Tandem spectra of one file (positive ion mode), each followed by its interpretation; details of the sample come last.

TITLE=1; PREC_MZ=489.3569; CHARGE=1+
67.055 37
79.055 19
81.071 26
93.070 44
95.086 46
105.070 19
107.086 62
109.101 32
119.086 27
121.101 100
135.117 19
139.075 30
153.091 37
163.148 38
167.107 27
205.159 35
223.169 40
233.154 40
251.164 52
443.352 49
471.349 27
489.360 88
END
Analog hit: Ursolic acid | CC1CCC2(C(=O)O)CCC3(C)C(=CCC4C5(C)CCC(O)C(C)(C)C5CCC43C)C2C1C | [M+H]+ | delta +31.9898 | +O2. 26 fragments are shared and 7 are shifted. Formula C30H48O5, [M+H]+. Treat the relationship as a lead only. Energy setting: 27.5.
Annotated peaks: 489.360 C30H49O5+ precursor; 471.349 C30H47O4+ (H2O lost); 443.352 C29H47O3+ (CH2O2 lost); 233.154 C15H21O2+; 223.169 C14H23O2+; 167.107 C10H15O2+; 163.148 C12H19+; 153.091 C9H13O2+; 139.075 C8H11O2+; 135.117 C10H15+; 121.101 C9H13+; 119.086 C9H11+; 109.101 C8H13+; 107.086 C8H11+; 105.070 C8H9+; 95.086 C7H11+; 93.070 C7H9+; 81.071 C6H9+; 79.055 C6H7+; 67.055 C5H7+

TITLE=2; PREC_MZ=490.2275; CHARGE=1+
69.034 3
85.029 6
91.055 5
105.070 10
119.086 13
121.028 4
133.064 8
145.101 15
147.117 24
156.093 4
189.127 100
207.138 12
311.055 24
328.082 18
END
C22H36NO11+; most likely C22H32O11 as [M+NH4]+. No structure assigned. Energy setting: 27.5.
Annotated peaks: 207.138 C13H19O2+; 189.127 C13H17O+; 147.117 C11H15+; 145.101 C11H13+; 133.064 C9H9O+; 119.086 C9H11+; 105.070 C8H9+; 91.055 C7H7+; 85.029 C4H5O2+

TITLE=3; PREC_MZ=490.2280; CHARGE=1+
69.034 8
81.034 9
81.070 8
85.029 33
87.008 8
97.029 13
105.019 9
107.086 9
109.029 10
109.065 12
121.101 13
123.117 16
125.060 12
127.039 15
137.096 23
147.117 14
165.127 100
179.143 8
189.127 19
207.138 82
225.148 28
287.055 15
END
C22H36NO11+; most likely C22H32O11 as [M+NH4]+. No structure assigned. Energy setting: 27.5.
Annotated peaks: 225.148 C13H21O3+; 207.138 C13H19O2+; 189.127 C13H17O+; 179.143 C12H19O+; 165.127 C11H17O+; 147.117 C11H15+; 137.096 C9H13O+; 127.039 C6H7O3+; 125.060 C7H9O2+; 123.117 C9H15+; 121.101 C9H13+; 109.065 C7H9O+; 109.029 C6H5O2+; 107.086 C8H11+; 105.019 C3H5O4+; 97.029 C5H5O2+; 87.008 C3H3O3+; 85.029 C4H5O2+; 81.070 C6H9+; 81.034 C5H5O+; 69.034 C4H5O+

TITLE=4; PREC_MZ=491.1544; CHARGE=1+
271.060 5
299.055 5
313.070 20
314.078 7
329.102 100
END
C24H27O11+; most likely C24H26O11 as [M+H]+. No structure assigned. Energy setting: 27.5.
Ranked candidates for C24H26O11 [M+H]+: COc1ccccc1-c1cc(=O)c2c(OC3OC(CO)C(O)C(O)C3O)cc(OC)c(OC)c2o1, p=0.16; something else, p=0.84
Annotated peaks: 329.102 C18H17O6+; 313.070 C17H13O6+; 299.055 C16H11O6+; 271.060 C15H11O5+

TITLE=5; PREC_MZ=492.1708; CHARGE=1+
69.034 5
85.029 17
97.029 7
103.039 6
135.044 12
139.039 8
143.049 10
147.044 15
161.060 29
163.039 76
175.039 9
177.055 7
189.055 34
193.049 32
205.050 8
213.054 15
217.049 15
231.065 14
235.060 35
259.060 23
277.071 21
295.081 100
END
C20H30NO13+; most likely C20H26O13 as [M+NH4]+. No structure assigned. Energy setting: 27.5.
Annotated peaks: 295.081 C14H15O7+; 259.060 C14H11O5+; 235.060 C12H11O5+; 231.065 C13H11O4+; 217.049 C12H9O4+; 213.054 C13H9O3+; 205.050 C11H9O4+; 193.049 C10H9O4+; 189.055 C11H9O3+; 177.055 C10H9O3+; 175.039 C10H7O3+; 163.039 C9H7O3+; 161.060 C10H9O2+; 147.044 C9H7O2+; 143.049 C10H7O+; 139.039 C7H7O3+; 135.044 C8H7O2+; 103.039 C4H7O3+; 97.029 C5H5O2+; 85.029 C4H5O2+; 69.034 C4H5O+

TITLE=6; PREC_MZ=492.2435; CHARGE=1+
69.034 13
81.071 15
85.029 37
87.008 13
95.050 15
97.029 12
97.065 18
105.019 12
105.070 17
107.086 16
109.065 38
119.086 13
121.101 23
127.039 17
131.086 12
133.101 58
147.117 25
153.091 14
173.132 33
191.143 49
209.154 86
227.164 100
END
C22H38NO11+; most likely C22H34O11 as [M+NH4]+. No structure assigned. Energy setting: 27.5.
Annotated peaks: 227.164 C13H23O3+; 209.154 C13H21O2+; 191.143 C13H19O+; 173.132 C13H17+; 153.091 C9H13O2+; 147.117 C11H15+; 133.101 C10H13+; 131.086 C10H11+; 127.039 C6H7O3+; 121.101 C9H13+; 119.086 C9H11+; 109.065 C7H9O+; 107.086 C8H11+; 105.070 C8H9+; 105.019 C3H5O4+; 97.065 C6H9O+; 97.029 C5H5O2+; 95.050 C6H7O+; 87.008 C3H3O3+; 85.029 C4H5O2+; 81.071 C6H9+; 69.034 C4H5O+

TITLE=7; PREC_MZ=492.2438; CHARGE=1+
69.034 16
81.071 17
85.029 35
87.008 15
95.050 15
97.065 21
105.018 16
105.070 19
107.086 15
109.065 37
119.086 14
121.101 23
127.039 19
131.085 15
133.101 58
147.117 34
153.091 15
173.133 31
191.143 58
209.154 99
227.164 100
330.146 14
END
C22H38NO11+; most likely C22H34O11 as [M+NH4]+. No structure assigned. Energy setting: 27.5.
Annotated peaks: 330.146 C19H22O5+•; 227.164 C13H23O3+; 209.154 C13H21O2+; 191.143 C13H19O+; 173.133 C13H17+; 153.091 C9H13O2+; 147.117 C11H15+; 133.101 C10H13+; 131.085 C10H11+; 127.039 C6H7O3+; 121.101 C9H13+; 119.086 C9H11+; 109.065 C7H9O+; 107.086 C8H11+; 105.070 C8H9+; 105.018 C3H5O4+; 97.065 C6H9O+; 95.050 C6H7O+; 87.008 C3H3O3+; 85.029 C4H5O2+; 81.071 C6H9+; 69.034 C4H5O+

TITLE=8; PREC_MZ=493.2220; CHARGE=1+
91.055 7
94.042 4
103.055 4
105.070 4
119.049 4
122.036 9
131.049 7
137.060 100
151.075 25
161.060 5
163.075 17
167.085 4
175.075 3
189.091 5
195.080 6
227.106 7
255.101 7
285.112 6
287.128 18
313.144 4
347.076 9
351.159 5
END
Ion formula probably C29H33O7+. Energy setting: 27.5.
Annotated peaks: 351.159 C22H23O4+; 287.128 C17H19O4+; 285.112 C17H17O4+; 255.101 C16H15O3+; 227.106 C15H15O2+; 195.080 C14H11O+; 189.091 C12H13O2+; 167.085 C13H11+; 163.075 C10H11O2+; 161.060 C10H9O2+; 151.075 C9H11O2+; 137.060 C8H9O2+; 131.049 C9H7O+; 103.055 C8H7+; 91.055 C7H7+

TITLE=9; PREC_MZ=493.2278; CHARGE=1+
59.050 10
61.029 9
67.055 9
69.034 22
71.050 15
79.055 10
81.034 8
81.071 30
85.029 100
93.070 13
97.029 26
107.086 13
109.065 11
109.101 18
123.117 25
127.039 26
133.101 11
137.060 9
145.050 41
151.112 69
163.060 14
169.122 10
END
The ion is C22H37O12+. Energy setting: 27.5.
Annotated peaks: 169.122 C10H17O2+; 163.060 C6H11O5+; 151.112 C10H15O+; 145.050 C6H9O4+; 137.060 C8H9O2+; 133.101 C10H13+; 127.039 C6H7O3+; 123.117 C9H15+; 109.101 C8H13+; 109.065 C7H9O+; 107.086 C8H11+; 97.029 C5H5O2+; 93.070 C7H9+; 85.029 C4H5O2+; 81.071 C6H9+; 81.034 C5H5O+; 79.055 C6H7+; 71.050 C4H7O+; 69.034 C4H5O+; 67.055 C5H7+; 61.029 C2H5O2+; 59.050 C3H7O+

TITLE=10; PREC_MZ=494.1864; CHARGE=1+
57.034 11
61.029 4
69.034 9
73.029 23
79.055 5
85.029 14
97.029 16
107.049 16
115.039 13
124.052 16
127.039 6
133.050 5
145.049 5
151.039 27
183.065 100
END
C20H32NO13+; most likely C20H28O13 as [M+NH4]+. No structure assigned. Class: Tannins. Energy setting: 27.5.
Ranked candidates for C20H28O13 [M+NH4]+: COC(=O)c1ccc(OC2OC(COC3OCC(O)C(O)C3O)C(O)C(O)C2O)c(OC)c1 (in silico), p=0.21; Primulaverin, COC(=O)c1cc(OC)ccc1OC1OC(COC2OCC(O)C(O)C2O)C(O)C(O)C1O, p=0.08; Primeverin, COC(=O)c1ccc(OC)cc1OC1OC(COC2OCC(O)C(O)C2O)C(O)C(O)C1O, p=0.06; something else, p=0.65
Annotated peaks: 183.065 C9H11O4+; 151.039 C8H7O3+; 145.049 C6H9O4+; 133.050 C5H9O4+; 127.039 C6H7O3+; 124.052 C7H8O2+•; 115.039 C5H7O3+; 107.049 C7H7O+; 97.029 C5H5O2+; 85.029 C4H5O2+; 79.055 C6H7+; 73.029 C3H5O2+; 69.034 C4H5O+; 61.029 C2H5O2+; 57.034 C3H5O+

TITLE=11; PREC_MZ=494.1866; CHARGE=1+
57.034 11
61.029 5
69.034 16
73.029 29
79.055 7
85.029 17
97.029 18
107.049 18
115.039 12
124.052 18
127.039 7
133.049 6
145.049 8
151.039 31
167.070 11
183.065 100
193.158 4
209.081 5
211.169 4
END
C20H32NO13+; most likely C20H28O13 as [M+NH4]+. No structure assigned. Class: Tannins. Energy setting: 27.5.
Ranked candidates for C20H28O13 [M+NH4]+: COC(=O)c1ccc(OC2OC(COC3OCC(O)C(O)C3O)C(O)C(O)C2O)c(OC)c1 (in silico), p=0.21; Primulaverin, COC(=O)c1cc(OC)ccc1OC1OC(COC2OCC(O)C(O)C2O)C(O)C(O)C1O, p=0.08; Primeverin, COC(=O)c1ccc(OC)cc1OC1OC(COC2OCC(O)C(O)C2O)C(O)C(O)C1O, p=0.06; something else, p=0.65
Annotated peaks: 209.081 C11H13O4+; 193.158 C13H21O+; 183.065 C9H11O4+; 167.070 C9H11O3+; 151.039 C8H7O3+; 145.049 C6H9O4+; 133.049 C5H9O4+; 127.039 C6H7O3+; 124.052 C7H8O2+•; 115.039 C5H7O3+; 107.049 C7H7O+; 97.029 C5H5O2+; 85.029 C4H5O2+; 79.055 C6H7+; 73.029 C3H5O2+; 69.034 C4H5O+; 61.029 C2H5O2+; 57.034 C3H5O+

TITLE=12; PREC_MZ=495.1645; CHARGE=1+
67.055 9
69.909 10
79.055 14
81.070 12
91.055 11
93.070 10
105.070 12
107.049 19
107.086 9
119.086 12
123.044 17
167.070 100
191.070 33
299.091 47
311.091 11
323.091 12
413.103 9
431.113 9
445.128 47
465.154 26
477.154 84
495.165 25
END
The ion is C27H27O9+. Energy setting: 27.5.
Annotated peaks: 495.165 C27H27O9+ precursor; 477.154 C27H25O8+ (H2O lost); 465.154 C26H25O8+ (CH2O lost); 445.128 C26H21O7+ (CH6O2 lost); 431.113 C25H19O7+ (C2H8O2 lost); 413.103 C25H17O6+ (C2H10O3 lost); 323.091 C19H15O5+; 311.091 C18H15O5+; 299.091 C17H15O5+; 191.070 C11H11O3+; 167.070 C9H11O3+; 123.044 C7H7O2+; 119.086 C9H11+; 107.086 C8H11+; 107.049 C7H7O+; 105.070 C8H9+; 93.070 C7H9+; 91.055 C7H7+; 81.070 C6H9+; 79.055 C6H7+; 67.055 C5H7+

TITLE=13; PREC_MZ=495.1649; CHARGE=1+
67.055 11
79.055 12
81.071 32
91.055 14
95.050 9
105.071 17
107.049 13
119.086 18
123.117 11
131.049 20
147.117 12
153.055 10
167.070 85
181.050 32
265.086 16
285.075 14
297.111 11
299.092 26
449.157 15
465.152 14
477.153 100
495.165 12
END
The ion is C27H27O9+. Energy setting: 27.5.
Annotated peaks: 495.165 C27H27O9+ precursor; 477.153 C27H25O8+ (H2O lost); 299.092 C17H15O5+; 265.086 C17H13O3+; 181.050 C9H9O4+; 167.070 C9H11O3+; 153.055 C8H9O3+; 147.117 C11H15+; 131.049 C9H7O+; 123.117 C9H15+; 119.086 C9H11+; 107.049 C7H7O+; 105.071 C8H9+; 95.050 C6H7O+; 91.055 C7H7+; 81.071 C6H9+; 79.055 C6H7+; 67.055 C5H7+

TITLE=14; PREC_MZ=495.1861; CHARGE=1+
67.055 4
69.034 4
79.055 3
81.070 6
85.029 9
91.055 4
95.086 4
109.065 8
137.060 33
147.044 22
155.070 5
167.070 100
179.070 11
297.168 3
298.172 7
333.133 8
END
C24H31O11+; most likely C24H30O11 as [M+H]+. No structure assigned. Class: Flavonoids. Energy setting: 27.5.
Annotated peaks: 333.133 C18H21O6+; 179.070 C10H11O3+; 167.070 C9H11O3+; 155.070 C8H11O3+; 147.044 C9H7O2+; 137.060 C8H9O2+; 109.065 C7H9O+; 95.086 C7H11+; 91.055 C7H7+; 85.029 C4H5O2+; 81.070 C6H9+; 67.055 C5H7+

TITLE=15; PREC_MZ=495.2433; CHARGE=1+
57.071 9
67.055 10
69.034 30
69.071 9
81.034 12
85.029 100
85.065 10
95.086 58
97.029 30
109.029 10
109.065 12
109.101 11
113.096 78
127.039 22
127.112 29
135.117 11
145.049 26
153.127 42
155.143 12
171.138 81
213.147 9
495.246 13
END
The ion is C22H39O12+. Energy setting: 27.5.
Annotated peaks: 495.246 C22H39O12+ precursor; 171.138 C10H19O2+; 155.143 C10H19O+; 153.127 C10H17O+; 145.049 C6H9O4+; 135.117 C10H15+; 127.112 C8H15O+; 127.039 C6H7O3+; 113.096 C7H13O+; 109.101 C8H13+; 109.065 C7H9O+; 109.029 C6H5O2+; 97.029 C5H5O2+; 95.086 C7H11+; 85.065 C5H9O+; 85.029 C4H5O2+; 81.034 C5H5O+; 69.071 C5H9+; 69.034 C4H5O+; 67.055 C5H7+; 57.071 C4H9+

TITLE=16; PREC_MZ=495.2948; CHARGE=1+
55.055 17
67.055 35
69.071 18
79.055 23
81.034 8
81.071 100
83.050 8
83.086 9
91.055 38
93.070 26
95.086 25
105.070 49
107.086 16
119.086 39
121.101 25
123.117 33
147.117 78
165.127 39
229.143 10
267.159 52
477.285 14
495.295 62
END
The ion is C27H43O8+. Energy setting: 27.5.
Annotated peaks: 495.295 C27H43O8+ precursor; 477.285 C27H41O7+ (H2O lost); 267.159 C15H23O4+; 229.143 C12H21O4+; 165.127 C11H17O+; 147.117 C11H15+; 123.117 C9H15+; 121.101 C9H13+; 119.086 C9H11+; 107.086 C8H11+; 105.070 C8H9+; 95.086 C7H11+; 93.070 C7H9+; 91.055 C7H7+; 83.086 C6H11+; 83.050 C5H7O+; 81.071 C6H9+; 81.034 C5H5O+; 79.055 C6H7+; 69.071 C5H9+; 67.055 C5H7+; 55.055 C4H7+

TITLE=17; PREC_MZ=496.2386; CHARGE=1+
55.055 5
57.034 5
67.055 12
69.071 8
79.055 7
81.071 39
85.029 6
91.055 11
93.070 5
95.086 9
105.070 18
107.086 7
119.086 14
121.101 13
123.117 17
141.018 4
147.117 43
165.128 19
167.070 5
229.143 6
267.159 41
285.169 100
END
C21H38NO12+; most likely C21H34O12 as [M+NH4]+. No structure assigned. Energy setting: 27.5.
Annotated peaks: 285.169 C15H25O5+; 267.159 C15H23O4+; 229.143 C12H21O4+; 167.070 C9H11O3+; 165.128 C11H17O+; 147.117 C11H15+; 141.018 C6H5O4+; 123.117 C9H15+; 121.101 C9H13+; 119.086 C9H11+; 107.086 C8H11+; 105.070 C8H9+; 95.086 C7H11+; 93.070 C7H9+; 91.055 C7H7+; 85.029 C4H5O2+; 81.071 C6H9+; 79.055 C6H7+; 69.071 C5H9+; 67.055 C5H7+; 57.034 C3H5O+; 55.055 C4H7+

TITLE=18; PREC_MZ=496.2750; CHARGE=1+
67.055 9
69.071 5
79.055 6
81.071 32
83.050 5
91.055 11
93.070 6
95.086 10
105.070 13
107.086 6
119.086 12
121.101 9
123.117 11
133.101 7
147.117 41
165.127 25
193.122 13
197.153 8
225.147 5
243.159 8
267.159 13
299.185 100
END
C22H42NO11+; most likely C22H38O11 as [M+NH4]+. No structure assigned. Energy setting: 27.5.
Annotated peaks: 299.185 C16H27O5+; 267.159 C15H23O4+; 243.159 C13H23O4+; 197.153 C12H21O2+; 193.122 C12H17O2+; 165.127 C11H17O+; 147.117 C11H15+; 133.101 C10H13+; 123.117 C9H15+; 121.101 C9H13+; 119.086 C9H11+; 107.086 C8H11+; 105.070 C8H9+; 95.086 C7H11+; 93.070 C7H9+; 91.055 C7H7+; 83.050 C5H7O+; 81.071 C6H9+; 79.055 C6H7+; 69.071 C5H9+; 67.055 C5H7+

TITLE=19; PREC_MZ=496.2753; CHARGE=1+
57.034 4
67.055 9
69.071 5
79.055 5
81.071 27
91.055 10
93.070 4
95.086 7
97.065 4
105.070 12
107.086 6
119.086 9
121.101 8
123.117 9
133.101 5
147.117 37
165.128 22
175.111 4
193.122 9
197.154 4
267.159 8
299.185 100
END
C22H42NO11+; most likely C22H38O11 as [M+NH4]+. No structure assigned. Energy setting: 27.5.
Annotated peaks: 299.185 C16H27O5+; 267.159 C15H23O4+; 197.154 C12H21O2+; 193.122 C12H17O2+; 175.111 C12H15O+; 165.128 C11H17O+; 147.117 C11H15+; 133.101 C10H13+; 123.117 C9H15+; 121.101 C9H13+; 119.086 C9H11+; 107.086 C8H11+; 105.070 C8H9+; 97.065 C6H9O+; 95.086 C7H11+; 93.070 C7H9+; 91.055 C7H7+; 81.071 C6H9+; 79.055 C6H7+; 69.071 C5H9+; 67.055 C5H7+

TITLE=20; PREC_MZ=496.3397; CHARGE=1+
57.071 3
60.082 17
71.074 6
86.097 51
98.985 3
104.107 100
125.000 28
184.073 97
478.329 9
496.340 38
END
lysophosphatidylcholine; LPC 16:0; C24H50NO7P; [M+H]+. Energy setting: 27.5.
Annotated peaks: 496.340 C24H51NO7P+ precursor; 478.329 C24H49NO6P+ (H2O lost); 184.073 C5H15NO4P+; 125.000 C2H6O4P+; 104.107 C5H14NO+; 86.097 C5H12N+; 60.082 C3H10N+

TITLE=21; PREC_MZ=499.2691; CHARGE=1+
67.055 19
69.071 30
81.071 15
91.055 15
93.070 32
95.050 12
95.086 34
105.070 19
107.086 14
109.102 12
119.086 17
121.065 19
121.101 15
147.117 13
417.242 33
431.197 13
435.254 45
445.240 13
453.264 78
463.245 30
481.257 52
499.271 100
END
The ion is C29H39O7+. Energy setting: 27.5.
Annotated peaks: 499.271 C29H39O7+ precursor; 453.264 C28H37O5+ (CH2O2 lost); 435.254 C28H35O4+ (CH2O2 + H2O lost); 417.242 C28H33O3+ (CH6O4 lost); 147.117 C11H15+; 121.101 C9H13+; 121.065 C8H9O+; 119.086 C9H11+; 109.102 C8H13+; 107.086 C8H11+; 105.070 C8H9+; 95.086 C7H11+; 95.050 C6H7O+; 93.070 C7H9+; 91.055 C7H7+; 81.071 C6H9+; 69.071 C5H9+; 67.055 C5H7+

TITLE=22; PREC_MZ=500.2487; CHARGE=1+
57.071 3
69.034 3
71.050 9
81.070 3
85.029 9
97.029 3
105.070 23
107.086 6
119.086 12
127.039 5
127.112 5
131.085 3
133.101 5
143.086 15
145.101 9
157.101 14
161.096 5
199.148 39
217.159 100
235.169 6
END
C24H38NO10+; most likely C24H34O10 as [M+NH4]+. No structure assigned. Class: Prenol lipids. Energy setting: 27.5.
Annotated peaks: 235.169 C15H23O2+; 217.159 C15H21O+; 199.148 C15H19+; 161.096 C11H13O+; 157.101 C12H13+; 145.101 C11H13+; 143.086 C11H11+; 133.101 C10H13+; 127.112 C8H15O+; 127.039 C6H7O3+; 119.086 C9H11+; 107.086 C8H11+; 105.070 C8H9+; 85.029 C4H5O2+; 71.050 C4H7O+

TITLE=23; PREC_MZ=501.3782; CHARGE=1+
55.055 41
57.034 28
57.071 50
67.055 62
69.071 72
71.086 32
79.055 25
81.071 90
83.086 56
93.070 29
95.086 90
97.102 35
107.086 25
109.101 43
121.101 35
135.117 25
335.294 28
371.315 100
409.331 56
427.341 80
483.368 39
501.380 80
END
Formula only (level 4): C28H52O7, [M+H]+. Energy setting: 27.5.
Annotated peaks: 501.380 C28H53O7+ precursor; 483.368 C28H51O6+ (H2O lost); 427.341 C25H47O5+ (C3H6O2 lost); 409.331 C25H45O4+ (C3H8O3 lost); 371.315 C22H43O4+; 135.117 C10H15+; 121.101 C9H13+; 109.101 C8H13+; 107.086 C8H11+; 97.102 C7H13+; 95.086 C7H11+; 93.070 C7H9+; 83.086 C6H11+; 81.071 C6H9+; 79.055 C6H7+; 71.086 C5H11+; 69.071 C5H9+; 67.055 C5H7+; 57.071 C4H9+; 57.034 C3H5O+; 55.055 C4H7+

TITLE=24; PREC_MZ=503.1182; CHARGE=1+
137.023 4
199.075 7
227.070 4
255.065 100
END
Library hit: Malonyldaidzin; C24H22O12; [M+H]+; O=C(O)CC(=O)OCC1OC(Oc2ccc3c(=O)c(-c4ccc(O)cc4)coc3c2)C(O)C(O)C1O. No standard was run, so an isomer is possible. Compound class: Isoflavonoids. Energy setting: 27.5.
Annotated peaks: 255.065 C15H11O4+; 227.070 C14H11O3+; 199.075 C13H11O2+; 137.023 C7H5O3+

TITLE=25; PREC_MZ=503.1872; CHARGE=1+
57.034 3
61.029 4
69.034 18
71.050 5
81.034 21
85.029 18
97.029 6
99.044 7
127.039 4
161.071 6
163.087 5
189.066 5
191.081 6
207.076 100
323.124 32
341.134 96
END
C21H31N2O12+; most likely C21H30N2O12 as [M+H]+. No structure assigned. Energy setting: 27.5.
Annotated peaks: 341.134 C15H21N2O7+; 323.124 C15H19N2O6+; 207.076 C10H11N2O3+; 191.081 C10H11N2O2+; 189.066 C10H9N2O2+; 163.087 C9H11N2O+; 161.071 C9H9N2O+; 99.044 C5H7O2+; 97.029 C5H5O2+; 85.029 C4H5O2+; 81.034 C5H5O+; 71.050 C4H7O+; 69.034 C4H5O+

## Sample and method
Study organism: Lespedeza thunbergii subsp. Formosa
Instrument: Q Exactive
Dataset: Reference metabolome of Lespedeza thunbergii subsp. Formosa, several tissues, redundant spectra removed
